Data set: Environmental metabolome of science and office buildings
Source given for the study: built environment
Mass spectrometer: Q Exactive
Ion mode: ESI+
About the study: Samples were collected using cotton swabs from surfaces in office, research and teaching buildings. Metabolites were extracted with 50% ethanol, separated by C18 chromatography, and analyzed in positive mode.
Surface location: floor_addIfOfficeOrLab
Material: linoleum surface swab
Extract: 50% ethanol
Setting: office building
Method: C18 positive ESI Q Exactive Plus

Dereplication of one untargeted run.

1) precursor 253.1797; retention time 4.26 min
67.054 <17.7> = C5H7+
71.049 <52.7> = C4H7O+
81.070 <26.0> = C6H9+
93.070 <18.9> = C7H9+
95.049 <55.6> = C6H7O+
95.085 <22.2> = C7H11+
105.070 <17.9> = C8H9+
107.085 <45.4> = C8H11+
109.101 <100.0> = C8H13+
119.085 <31.4> = C9H11+
121.101 <28.9> = C9H13+
125.096 <62.9> = C8H13O+
127.112 <27.6> = C8H15O+
131.085 <18.3> = C10H11+
133.101 <15.1> = C10H13+
135.117 <32.9> = C10H15+
145.101 <30.1>
147.117 <90.0> = C11H15+
153.127 <70.8> = C10H17O+
155.106 <22.7> = C9H15O2+ loss of C6H10O
159.117 <14.6> = C12H15+ loss of C3H10O3
165.127 <14.3> = C11H17O+ loss of C4H8O2
175.112 <17.3> = C12H15O+ loss of C3H10O2
189.164 <32.2> = C14H21+ loss of CH2O2 + H2O
193.159 <18.2> = C13H21O+ loss of C2H4O2
217.158 <40.5> = C15H21O+ loss of 2 H2O
235.169 <56.0> = C15H23O2+ loss of H2O
253.180 <27.4> = C15H25O3+ (precursor)
Result: Ion formula C15H25O3+; adduct and structure open.

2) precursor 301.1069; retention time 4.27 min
91.054 <5.4> = C7H7+
107.049 <2.8> = C7H7O+
119.049 <6.6> = C8H7O+
137.060 <2.7> = C8H9O2+
149.060 <3.2> = C9H9O2+
153.070 <4.3> = C12H9+
165.070 <3.4> = C13H9+
167.085 <3.3> = C13H11+
181.065 <13.5> = C13H9O+
182.072 <2.5> = C13H10O+•
183.080 <4.0> = C13H11O+
195.080 <7.1> = C14H11O+
198.068 <4.9> = C13H10O2+•
208.052 <3.0> = C14H8O2+•
209.060 <5.1> = C14H9O2+ loss of C3H8O3
211.075 <3.4> = C14H11O2+ loss of C3H6O3
213.091 <12.6> = C14H13O2+ loss of C3H4O3
223.075 <5.9> = C15H11O2+ loss of C2H6O3
226.062 <6.4> = C14H10O3+•
241.086 <17.8> = C15H13O3+ loss of C2H4O2
242.092 <3.5>
251.070 <4.5> = C16H11O3+ loss of CH6O2
258.088 <3.6> = C15H14O4+•
269.081 <9.9> = C16H13O4+ loss of CH4O
272.104 <2.8> = C16H16O4+•
273.112 <4.0> = C16H17O4+ loss of CO
286.083 <2.5> = C16H14O5+•
301.107 <100.0> = C17H17O5+ (precursor)
Result: Ion C17H17O5+, likely [M+H]+ of C17H16O5; structure open.

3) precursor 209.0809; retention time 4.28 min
55.018 <13.3> = C3H3O+
69.034 <10.0> = C4H5O+
84.960 <19.5>
91.054 <10.6> = C7H7+
93.033 <21.4> = C6H5O+
93.070 <16.1> = C7H9+
95.049 <8.6> = C6H7O+
95.085 <8.9> = C7H11+
99.044 <9.4> = C5H7O2+
106.041 <31.0> = C7H6O+•
107.085 <7.8> = C8H11+
121.065 <54.5> = C8H9O+ loss of C3H4O3
121.101 <11.4> = C9H13+ loss of C2O4
123.080 <13.4> = C8H11O+ loss of C3H2O3
125.060 <30.8> = C7H9O2+ loss of C4H4O2
133.101 <13.3>
143.997 <11.1>
149.060 <100.0> = C9H9O2+ loss of C2H4O2
149.096 <7.5>
151.112 <10.5>
153.091 <23.1> = C9H13O2+ loss of C2O2
163.112 <10.5>
177.055 <59.1> = C10H9O3+ loss of CH4O
181.086 <24.4> = C10H13O3+ loss of CO
191.070 <11.2> = C11H11O3+ loss of H2O
191.107 <8.9>
191.143 <7.9>
209.081 <35.2> = C11H13O4+ (precursor)
Result: Ion formula C11H13O4+; adduct and structure open.

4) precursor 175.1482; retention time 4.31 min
55.055 <2.0> = C4H7+
69.070 <4.7> = C5H9+
81.070 <8.3> = C6H9+ loss of C7H10
83.085 <2.9> = C6H11+ loss of C7H8
87.044 <4.7>
88.021 <1.3>
91.054 <2.5> = C7H7+ loss of C6H12
93.070 <2.9> = C7H9+ loss of C6H10
95.085 <8.7> = C7H11+ loss of C6H8
105.070 <10.7> = C8H9+ loss of C5H10
107.085 <4.2> = C8H11+ loss of C5H8
111.080 <1.2>
113.060 <0.9>
117.038 <0.9>
119.085 <33.7> = C9H11+ loss of C4H8
120.089 <1.9>
125.002 <2.6>
131.086 <1.5>
133.101 <42.6> = C10H13+ loss of C3H6
134.104 <2.6>
147.081 <1.1>
147.117 <7.9> = C11H15+ loss of C2H4
157.101 <2.2>
166.029 <0.9>
175.148 <100.0> = C13H19+ (precursor)
Result: Ion formula C13H19+; adduct and structure open. Possibly formed in the source.

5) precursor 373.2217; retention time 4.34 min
55.055 <38.9> = C4H7+
67.054 <10.9> = C5H7+
69.034 <5.1> = C4H5O+
69.070 <16.8> = C5H9+
79.054 <12.0> = C6H7+
81.070 <9.6> = C6H9+
83.049 <4.7> = C5H7O+
83.086 <100.0> = C6H11+
93.070 <12.6> = C7H9+
97.101 <54.9> = C7H13+
107.085 <19.4> = C8H11+
111.080 <45.5> = C7H11O+
125.096 <60.4> = C8H13O+
129.091 <24.3> = C7H13O2+
139.075 <8.8> = C8H11O2+
143.107 <9.5> = C8H15O2+
153.091 <5.9> = C9H13O2+
157.086 <14.4> = C8H13O3+
171.102 <4.6> = C9H15O3+
175.096 <61.5> = C8H15O4+
189.112 <31.5> = C9H17O4+
199.133 <6.1> = C11H19O3+
213.112 <8.6> = C11H17O4+
227.127 <5.6> = C12H19O4+
231.122 <4.8> = C11H19O5+
245.138 <25.4> = C12H21O5+
355.212 <7.7> = C19H31O6+ loss of H2O
373.224 <72.7> = C19H33O7+ (precursor)
Result: Best ion formula, uncertain: C19H33O7+.

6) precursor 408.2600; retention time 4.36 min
83.085 <37.3> = C6H11+
85.065 <11.2> = C5H9O+
93.070 <11.7> = C7H9+
95.085 <10.9> = C7H11+
97.101 <19.7> = C7H13+
99.044 <16.5> = C5H7O2+
107.085 <19.1> = C8H11+
109.065 <12.4> = C7H9O+
111.080 <32.9> = C7H11O+
123.080 <14.7> = C8H11O+
125.096 <47.9> = C8H13O+
129.091 <14.6> = C7H13O2+
135.080 <13.3> = C9H11O+
153.091 <11.5> = C9H13O2+
157.086 <12.1> = C8H13O3+
165.091 <12.4> = C10H13O2+
175.097 <32.8> = C8H15O4+
189.112 <25.0> = C9H17O4+
203.127 <32.9> = C10H19O4+
213.112 <19.0> = C11H17O4+
217.143 <32.9> = C11H21O4+
227.127 <21.8>
231.122 <29.4> = C11H19O5+
245.138 <48.8> = C12H21O5+
355.213 <24.3>
373.222 <100.0> = C19H33O7+ loss of H2O + NH3
374.225 <13.0>
391.208 <12.2>
Result: Ion C19H38NO8+, likely [M+NH4]+ of C19H34O8; structure open.

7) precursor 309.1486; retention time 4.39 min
99.044 <37.2> = C5H7O2+
105.070 <19.6> = C8H9+
107.049 <62.5> = C7H7O+
109.065 <13.6> = C7H9O+
119.085 <13.5> = C9H11+
131.049 <17.3> = C9H7O+
133.065 <66.7> = C9H9O+
137.060 <79.3> = C8H9O2+
147.044 <22.9> = C9H7O2+
147.080 <27.2> = C10H11O+
157.065 <14.6> = C11H9O+
161.060 <54.9> = C10H9O2+
162.067 <81.0> = C10H10O2+•
163.075 <24.0> = C10H11O2+
163.112 <14.8> = C11H15O+
175.075 <14.4> = C11H11O2+
185.096 <31.0> = C13H13O+
205.122 <14.2> = C13H17O2+
223.132 <15.9>
229.086 <27.0> = C14H13O3+ loss of C6H8
235.075 <58.7> = C16H11O2+ loss of C4H10O
249.127 <19.2> = C18H17O+ loss of C2H4O2
255.101 <25.8> = C16H15O3+ loss of C4H6
267.101 <32.3> = C17H15O3+ loss of C3H6
273.185 <13.5>
277.122 <33.8> = C19H17O2+ loss of CH4O
291.194 <33.0>
309.147 <100.0> = C20H21O3+ (precursor)
Result: Ion formula C20H21O3+; adduct and structure open.

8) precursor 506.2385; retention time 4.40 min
85.028 <2.7>
89.060 <5.8> = C4H9O2+
107.049 <3.7>
114.091 <13.1>
125.096 <2.4>
133.065 <4.6> = C9H9O+
133.086 <3.3>
137.060 <7.9> = C8H9O2+
147.080 <2.9>
161.060 <5.8> = C10H9O2+
162.067 <4.3>
163.075 <3.6>
185.096 <3.1>
228.160 <2.6>
235.075 <3.2>
255.101 <2.3>
267.100 <2.7>
277.121 <2.8>
309.148 <100.0> = C20H21O3+
310.152 <11.9>
351.177 <2.3>
506.245 <3.0>
Result: Ion C26H36NO9+, likely [M+NH4]+ of C26H32O9; structure open.

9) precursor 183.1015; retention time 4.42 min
71.049 <6.4> = C4H7O+
72.937 <9.1>
81.070 <9.9> = C6H9+
93.070 <14.9> = C7H9+ loss of C3H6O3
95.049 <52.5> = C6H7O+ loss of C4H8O2
95.086 <18.5> = C7H11+ loss of C3H4O3
97.065 <14.7> = C6H9O+ loss of C4H6O2
99.044 <15.8> = C5H7O2+ loss of C5H8O
109.101 <8.3> = C8H13+ loss of C2H2O3
113.964 <49.3>
119.086 <9.8> = C9H11+ loss of CH2O2 + H2O
123.044 <100.0> = C7H7O2+ loss of C3H8O
123.080 <29.2> = C8H11O+ loss of C2H4O2
124.047 <6.0>
125.060 <34.6> = C7H9O2+ loss of C3H6O
131.974 <32.5>
137.096 <24.6> = C9H13O+ loss of CH2O2
140.047 <18.6> = C7H8O3+•
141.091 <5.5> = C8H13O2+ loss of C2H2O
141.959 <13.5>
142.050 <4.9>
147.080 <12.1> = C10H11O+ loss of 2 H2O
154.990 <14.2>
155.070 <42.5> = C8H11O3+ loss of C2H4
155.106 <9.5> = C9H15O2+ loss of CO
159.969 <24.0>
165.091 <43.8> = C10H13O2+ loss of H2O
183.102 <24.6> = C10H15O3+ (precursor)
Result: Ion C10H15O3+, likely [M+H]+ of C10H14O3; structure open.

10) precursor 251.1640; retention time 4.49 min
81.070 <15.7> = C6H9+
85.065 <30.5> = C5H9O+
93.070 <41.0> = C7H9+
95.085 <21.2> = C7H11+
99.044 <19.1> = C5H7O2+
99.080 <12.1> = C6H11O+
105.070 <17.2> = C8H9+
107.085 <20.5> = C8H11+
109.065 <23.3> = C7H9O+
111.080 <25.6> = C7H11O+
113.060 <11.9> = C6H9O2+
123.080 <32.6> = C8H11O+
125.096 <18.9> = C8H13O+
133.101 <38.5> = C10H13+
135.080 <17.5> = C9H11O+
147.117 <13.5> = C11H15+
149.096 <11.8> = C10H13O+
151.112 <33.4> = C10H15O+
157.101 <11.4> = C12H13+ loss of C3H10O3
169.122 <79.4> = C10H17O2+ loss of C5H6O
173.133 <12.2> = C13H17+ loss of C2H6O3
175.112 <17.8> = C12H15O+ loss of C3H8O2
193.086 <26.7> = C11H13O3+ loss of C4H10
205.086 <12.9>
215.143 <19.0> = C15H19O+ loss of 2 H2O
221.081 <12.3>
233.154 <40.6> = C15H21O2+ loss of H2O
251.163 <100.0> = C15H23O3+ (precursor)
Result: Ion formula C15H23O3+; adduct and structure open.

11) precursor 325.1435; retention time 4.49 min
107.049 <47.8> = C7H7O+
117.070 <5.8> = C9H9+
121.065 <5.0> = C8H9O+
131.049 <5.6> = C9H7O+
133.065 <42.7> = C9H9O+
137.060 <5.9> = C8H9O2+
145.065 <5.6> = C10H9O+
146.036 <6.3> = C9H6O2+•
147.044 <6.8> = C9H7O2+
147.080 <14.7> = C10H11O+
153.055 <24.5> = C8H9O3+
157.065 <4.1> = C11H9O+
161.096 <6.1> = C11H13O+
165.055 <4.4> = C9H9O3+
177.055 <38.4> = C10H9O3+
178.062 <32.9> = C10H10O3+•
179.070 <11.2> = C10H11O3+
185.096 <11.1> = C13H13O+
187.075 <4.9> = C12H11O2+
191.070 <19.2> = C11H11O3+
193.086 <5.9> = C11H13O3+
219.101 <6.2> = C13H15O3+
231.101 <4.2> = C14H15O3+ loss of C6H6O
245.081 <7.0> = C14H13O4+ loss of C6H8
271.096 <6.6> = C16H15O4+ loss of C4H6
293.117 <4.1> = C19H17O3+ loss of CH4O
307.190 <3.9>
325.143 <100.0> = C20H21O4+ (precursor)
Result: Ion formula C20H21O4+; adduct and structure open.

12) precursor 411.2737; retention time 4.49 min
59.049 <49.0> = C3H7O+
71.049 <28.3> = C4H7O+
81.070 <15.6> = C6H9+
85.065 <45.4> = C5H9O+
93.070 <23.2> = C7H9+
95.049 <12.3> = C6H7O+
95.086 <18.2> = C7H11+
97.101 <15.0> = C7H13+
99.044 <33.8> = C5H7O2+
107.086 <48.2> = C8H11+
109.065 <27.3> = C7H9O+
109.101 <14.0> = C8H13+
119.086 <13.1> = C9H11+
121.101 <18.5> = C9H13+
123.080 <25.2> = C8H11O+
125.096 <100.0> = C8H13O+
127.075 <13.0> = C7H11O2+
127.112 <15.7> = C8H15O+
133.101 <14.3> = C10H13+
135.080 <13.3> = C9H11O+
137.096 <12.5> = C9H13O+
143.107 <41.8> = C8H15O2+
149.096 <17.9> = C10H13O+
153.091 <21.9> = C9H13O2+
163.112 <12.9> = C11H15O+
167.107 <13.2> = C10H15O2+
211.133 <22.7> = C12H19O3+
337.198 <12.4>
Result: Ion formula C23H39O6+; adduct and structure open.

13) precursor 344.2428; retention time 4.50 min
71.049 <8.2> = C4H7O+
81.070 <7.4> = C6H9+
95.085 <7.2> = C7H11+
99.044 <35.2> = C5H7O2+
107.085 <9.5> = C8H11+
109.065 <13.2> = C7H9O+
123.080 <8.0> = C8H11O+
127.112 <19.5> = C8H15O+
137.060 <20.3> = C8H9O2+
137.096 <7.4> = C9H13O+
155.070 <12.5> = C8H11O3+
155.107 <16.6> = C9H15O2+
163.075 <10.0> = C10H11O2+
163.112 <12.4> = C11H15O+
173.081 <8.1> = C8H13O4+
191.070 <20.6>
193.122 <8.0>
205.122 <52.3>
211.132 <9.6> = C12H19O3+
223.133 <96.7>
224.136 <7.4>
249.185 <8.2> = C16H25O2+ loss of C2H9NO3
273.185 <10.4> = C18H25O2+ loss of H9NO3
291.195 <52.3> = C18H27O3+ loss of 2 H2O + NH3
295.096 <7.9>
309.206 <100.0> = C18H29O4+ loss of H2O + NH3
310.209 <10.8>
313.106 <37.1>
Result: Ion C18H34NO5+, likely [M+NH4]+ of C18H30O5; structure open.

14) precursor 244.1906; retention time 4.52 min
67.054 <2.5>
69.070 <2.2>
81.070 <6.3> = C6H9+
83.085 <6.9> = C6H11+
93.070 <2.2>
95.085 <5.3> = C7H11+
97.101 <7.4> = C7H13+
107.085 <5.1> = C8H11+
121.101 <3.5>
125.096 <6.0> = C8H13O+
163.148 <11.7> = C12H19+ loss of CH7NO3
173.132 <3.4>
180.174 <19.8> = C12H22N+ loss of CH2O2 + H2O
181.158 <5.3> = C12H21O+ loss of CH5NO2
189.112 <4.8>
198.185 <4.7> = C12H24NO+ loss of CH2O2
208.169 <3.4>
226.180 <100.0> = C13H24NO2+ loss of H2O
227.183 <6.6>
Result: Ion C13H26NO3+, likely [M+H]+ of C13H25NO3; structure open. Class: Fatty Acyls.
Ranked candidates for C13H25NO3 [M+H]+: 13-amino-13-oxotridecanoic acid, NC(=O)CCCCCCCCCCCC(=O)O (in silico): 21%; something else: 79%

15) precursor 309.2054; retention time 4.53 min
59.049 <9.4> = C3H7O+
71.049 <16.0> = C4H7O+
85.065 <11.0> = C5H9O+
93.070 <11.1> = C7H9+
95.085 <11.4> = C7H11+
99.044 <57.8> = C5H7O2+
99.080 <11.2> = C6H11O+
107.085 <13.2> = C8H11+
109.065 <18.7> = C7H9O+
123.080 <18.5> = C8H11O+
125.096 <11.5> = C8H13O+
127.112 <31.0> = C8H15O+
135.080 <10.0> = C9H11O+
137.096 <11.3> = C9H13O+
145.101 <9.8> = C11H13+
149.096 <10.2> = C10H13O+
155.106 <14.3> = C9H15O2+
163.112 <17.2> = C11H15O+
187.112 <11.3>
193.122 <14.4> = C12H17O2+
205.122 <73.9> = C13H17O2+
209.154 <9.6> = C13H21O2+
223.133 <71.9> = C13H19O3+ loss of C5H10O
273.185 <21.9> = C18H25O2+ loss of 2 H2O
277.086 <17.5>
281.117 <11.5>
291.195 <69.0> = C18H27O3+ loss of H2O
309.204 <100.0> = C18H29O4+ (precursor)
Result: Ion formula C18H29O4+; adduct and structure open.

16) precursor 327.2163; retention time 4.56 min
59.049 <91.1> = C3H7O+
81.070 <28.3> = C6H9+
93.070 <41.0> = C7H9+
95.085 <35.6> = C7H11+
97.065 <27.9> = C6H9O+
99.044 <45.3> = C5H7O2+
99.080 <30.4> = C6H11O+
107.085 <43.8> = C8H11+
109.065 <29.6> = C7H9O+
123.080 <29.4> = C8H11O+
125.096 <37.3> = C8H13O+
135.080 <30.5> = C9H11O+
137.060 <100.0> = C8H9O2+
153.091 <45.1> = C9H13O2+
155.107 <37.9> = C9H15O2+
163.112 <30.8> = C11H15O+
205.122 <49.7>
223.133 <64.4> = C13H19O3+
235.075 <26.4>
267.101 <39.1>
267.159 <27.3> = C15H23O4+ loss of C3H8O
273.184 <33.2> = C18H25O2+ loss of 3 H2O
277.086 <59.7>
283.096 <28.2>
291.195 <84.2> = C18H27O3+ loss of 2 H2O
295.097 <37.8>
299.128 <27.6>
309.205 <41.3> = C18H29O4+ loss of H2O
Result: Ion formula C18H31O5+; adduct and structure open.

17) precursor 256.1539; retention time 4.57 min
57.070 <5.4> = C4H9+
59.049 <50.8> = C3H7O+
69.070 <6.6> = C5H9+
71.085 <6.2> = C5H11+
81.070 <11.2> = C6H9+
83.085 <5.0> = C6H11+
93.070 <4.8> = C7H9+
95.085 <8.9> = C7H11+
97.065 <6.1> = C6H9O+
97.101 <6.0> = C7H13+
99.044 <6.3> = C5H7O2+
99.080 <7.6> = C6H11O+
105.033 <30.6> = C7H5O+
107.085 <7.5> = C8H11+
109.065 <6.1> = C7H9O+
109.101 <4.8> = C8H13+
111.080 <5.9> = C7H11O+
117.091 <12.1> = C6H13O2+
121.101 <5.0> = C9H13+
123.080 <7.2> = C8H11O+
125.096 <5.5> = C8H13O+
135.117 <4.3> = C10H15+
140.068 <4.6>
163.075 <100.0> = C10H11O2+ loss of C3H11NO2
164.079 <5.4>
235.090 <11.3>
237.148 <6.6>
239.126 <6.6>
Result: Ion C13H22NO4+, likely [M+NH4]+ of C13H18O4; structure open.

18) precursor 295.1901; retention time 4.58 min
71.049 <24.8> = C4H7O+
81.070 <19.7> = C6H9+
93.070 <19.8> = C7H9+
95.049 <16.4> = C6H7O+
95.085 <32.5> = C7H11+
97.065 <16.4> = C6H9O+
99.044 <28.3> = C5H7O2+
99.080 <26.8> = C6H11O+
107.085 <35.2> = C8H11+
109.065 <18.6> = C7H9O+
109.101 <21.7> = C8H13+
121.101 <25.1> = C9H13+
123.080 <18.7> = C8H11O+
125.060 <26.9> = C7H9O2+
125.096 <32.2> = C8H13O+
127.075 <25.7> = C7H11O2+
127.112 <35.9> = C8H15O+
133.101 <20.5> = C10H13+
153.091 <23.6> = C9H13O2+
155.106 <25.9> = C9H15O2+
163.111 <17.4> = C11H15O+
167.106 <20.9> = C10H15O2+
191.107 <23.9> = C12H15O2+
209.117 <100.0> = C12H17O3+ loss of C5H10O
259.169 <20.0> = C17H23O2+ loss of 2 H2O
277.180 <39.9> = C17H25O3+ loss of H2O
277.216 <24.2>
295.189 <50.0> = C17H27O4+ (precursor)
Result: Ion C17H27O4+, likely [M+H]+ of C17H26O4; structure open.

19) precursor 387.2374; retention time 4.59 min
55.055 <32.2> = C4H7+
67.054 <12.2> = C5H7+
69.034 <7.1> = C4H5O+
69.070 <6.2> = C5H9+
79.054 <18.1> = C6H7+
81.070 <12.1> = C6H9+
83.049 <3.2>
83.085 <29.6> = C6H11+
93.070 <3.1>
97.101 <89.7> = C7H13+
98.104 <3.9>
107.085 <28.0> = C8H11+
125.096 <100.0> = C8H13O+
126.099 <5.2>
135.080 <6.1> = C9H11O+
137.060 <5.9> = C8H9O2+
143.106 <14.6> = C8H15O2+
153.091 <9.4> = C9H13O2+
167.070 <6.8> = C9H11O3+
171.101 <10.2> = C9H15O3+
189.112 <74.0> = C9H17O4+
190.115 <5.0>
199.133 <9.4> = C11H19O3+
227.127 <12.1> = C12H19O4+
245.138 <6.7> = C12H21O5+
337.107 <4.8>
369.227 <7.0> = C20H33O6+ loss of H2O
387.237 <61.3> = C20H35O7+ (precursor)
Result: Ion formula C20H35O7+; adduct and structure open.

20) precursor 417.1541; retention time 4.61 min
99.044 <2.6>
107.049 <4.4> = C7H7O+
145.065 <2.5>
167.070 <100.0> = C9H11O3+
168.074 <5.8>
173.060 <19.1> = C11H9O2+
181.049 <46.7> = C9H9O4+
182.053 <3.1>
191.070 <9.6> = C11H11O3+
195.065 <2.0>
205.086 <5.3> = C12H13O3+
207.065 <2.9>
233.080 <10.8> = C13H13O4+
235.096 <5.3> = C13H15O4+
387.143 <12.4> = C21H23O7+ loss of CH2O
388.146 <2.1>
399.142 <2.2>
417.154 <32.7> = C22H25O8+ (precursor)
Result: Ion formula C22H25O8+; adduct and structure open. Class: Furanoid lignans.
